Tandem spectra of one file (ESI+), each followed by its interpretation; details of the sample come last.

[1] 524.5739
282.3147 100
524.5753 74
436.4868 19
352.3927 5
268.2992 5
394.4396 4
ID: C35H74NO+; most likely C35H74NO as [M]+. No structure assigned. Likely class: Organonitrogen compounds. Observed at 71.3 min.
Annotated peaks: m/z 524.5753 C35H74NO+ precursor | m/z 436.4868 C30H62N+ (loss of C5H12O) | m/z 394.4396 C27H56N+ | m/z 352.3927 C24H50N+ | m/z 282.3147 C19H40N+ | m/z 268.2992 C18H38N+

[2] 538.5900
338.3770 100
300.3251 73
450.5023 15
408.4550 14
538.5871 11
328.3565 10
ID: C36H76NO+; most likely C36H75NO as [M+H]+. No structure assigned. Likely class: Organonitrogen compounds. Observed at 72.1 min.
Annotated peaks: m/z 538.5871 C36H76NO+ precursor | m/z 450.5023 C31H64N+ (loss of C5H12O) | m/z 408.4550 C28H58N+ | m/z 338.3770 C23H48N+ | m/z 328.3565 C21H46NO+ | m/z 300.3251 C19H42NO+

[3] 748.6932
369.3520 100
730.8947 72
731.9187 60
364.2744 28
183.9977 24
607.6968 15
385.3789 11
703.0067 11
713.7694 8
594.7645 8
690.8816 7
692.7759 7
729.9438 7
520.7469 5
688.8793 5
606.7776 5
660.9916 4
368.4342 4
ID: Fragments are those of a cholesteryl ester. Mass fits CE 24:3, C51H86O2, as [M+NH4]+. Double-bond position and branching are not determined. Observed at 73.6 min.
Annotated peaks: m/z 369.3520 C27H45+ | m/z 364.2744 C26H36O+•

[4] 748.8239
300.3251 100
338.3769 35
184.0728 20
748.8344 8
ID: Level 4: C51H106NO+. Observed at 75.5 min.
Annotated peaks: m/z 338.3769 C23H48N+ | m/z 300.3251 C19H42NO+

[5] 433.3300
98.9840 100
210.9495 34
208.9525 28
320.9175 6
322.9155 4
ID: No annotation. Observed at 79.0 min.

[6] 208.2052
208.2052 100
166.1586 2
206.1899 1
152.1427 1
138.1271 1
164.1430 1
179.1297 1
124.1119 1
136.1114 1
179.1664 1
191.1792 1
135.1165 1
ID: The ion is C14H26N+. Observed at 82.3 min.
Annotated peaks: m/z 208.2052 C14H26N+ precursor | m/z 191.1792 C14H23+ (loss of NH3) | m/z 166.1586 C11H20N+ (loss of C3H6) | m/z 164.1430 C11H18N+ (loss of C3H8) | m/z 152.1427 C10H18N+ (loss of C4H8) | m/z 138.1271 C9H16N+ (loss of C5H10) | m/z 136.1114 C9H14N+ (loss of C5H12) | m/z 135.1165 C10H15+ (loss of C4H11N) | m/z 124.1119 C8H14N+ (loss of C6H12)

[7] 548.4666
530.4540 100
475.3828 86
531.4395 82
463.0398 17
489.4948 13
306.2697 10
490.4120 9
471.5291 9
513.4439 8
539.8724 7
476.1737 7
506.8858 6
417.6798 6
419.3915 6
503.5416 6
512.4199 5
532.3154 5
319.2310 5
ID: The ion is C34H62NO4+. Observed at 86.9 min.
Annotated peaks: m/z 531.4395 C34H59O4+ (loss of NH3) | m/z 530.4540 C34H60NO3+ (loss of H2O)

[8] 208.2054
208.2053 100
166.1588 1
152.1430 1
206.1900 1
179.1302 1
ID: The ion is C14H26N+. Observed at 89.6 min.
Annotated peaks: m/z 208.2053 C14H26N+ precursor | m/z 166.1588 C11H20N+ (loss of C3H6) | m/z 152.1430 C10H18N+ (loss of C4H8)

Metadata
Organism: Homo sapiens
MS platform: LTQ Orbitrap Velos
Method: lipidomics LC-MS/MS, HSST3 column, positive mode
Time: 24 h
Treatment: mock infection (control)
Material: primary lung fibroblasts
Data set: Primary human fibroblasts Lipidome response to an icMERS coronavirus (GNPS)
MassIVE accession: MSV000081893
